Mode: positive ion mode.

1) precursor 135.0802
53.039 (1, C4H5+ (loss of C5H6O)), 55.018 (2, C3H3O+ (loss of C6H8)), 67.055 (2, C5H7+ (loss of C4H4O)), 79.054 (18, C6H7+ (loss of C3H4O)), 83.000 (1), 91.054 (18, C7H7+ (loss of C2H4O)), 93.070 (11, C7H9+ (loss of C2H2O)), 105.070 (5, C8H9+ (loss of CH2O)), 107.049 (2, C7H7O+ (loss of C2H4)), 107.086 (22, C8H11+ (loss of CO)), 114.053 (1), 117.070 (2, C9H9+ (loss of H2O)), 135.081 (100, C9H11O+ (precursor))
-> The ion is C9H11O+. Confidence 1.00. tR 4.5 min.

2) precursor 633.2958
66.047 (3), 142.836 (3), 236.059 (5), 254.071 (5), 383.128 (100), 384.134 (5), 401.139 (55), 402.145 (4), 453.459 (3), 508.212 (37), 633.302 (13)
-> No confident match or formula. tR 3.9 min.

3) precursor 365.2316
81.070 (25, C6H9+), 85.065 (11, C5H9O+), 91.054 (30, C7H7+), 93.070 (9, C7H9+), 95.086 (24, C7H11+), 105.070 (11, C8H9+), 107.086 (26, C8H11+), 109.101 (12, C8H13+), 119.086 (13, C9H11+), 121.102 (27, C9H13+), 133.101 (13, C10H13+), 135.117 (14, C10H15+), 137.096 (8, C9H13O+), 145.101 (15, C11H13+), 147.117 (24, C11H15+), 149.097 (10, C10H13O+), 149.133 (11, C11H17+), 157.101 (13, C12H13+), 159.117 (31, C12H15+), 169.102 (12, C13H13+), 171.117 (8, C13H15+), 173.132 (9, C13H17+), 185.132 (8, C14H17+), 189.091 (7, C12H13O2+), 199.148 (9, C15H19+), 203.105 (7), 253.196 (8, C19H25+), 283.207 (27, C20H27O+ (loss of CH6O4)), 285.186 (22, C19H25O2+ (loss of C2H8O3)), 301.180 (8, C19H25O3+ (loss of C2H8O2)), 301.214 (11), 311.201 (33, C21H27O2+ (loss of 3 H2O)), 329.211 (47, C21H29O3+ (loss of 2 H2O)), 347.183 (18), 347.222 (45, C21H31O4+ (loss of H2O)), 365.233 (100, C21H33O5+ (precursor))
-> Likely formula C21H32O5 ([M+H]+, ion C21H33O5+). Confidence 0.70. tR 4.0 min.
Ranked candidates for C21H32O5 [M+H]+: 3a,11b,21-Trihydroxy-20-oxo-5b-pregnan-18-al, CC12CCC(O)CC1CCC1C2C(O)CC2(C=O)C(C(=O)CO)CCC12 (0.25); Tetrahydrocortisone, CC12CCC(O)CC1CCC1C2C(=O)CC2(C)C1CCC2(O)C(=O)CO (0.21); none of these (0.54)

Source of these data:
Species: Rattus norvegicus
Instrument: Q Exactive
Preparation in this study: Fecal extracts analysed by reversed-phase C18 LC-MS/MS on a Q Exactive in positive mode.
Treatment: prebiotic diet
Material: feces
Setting: normal light-dark cycle
Study: ONR Primary - Rat - fecal
Keywords: ONR, Stool, metabolomics, sleep, GNPS
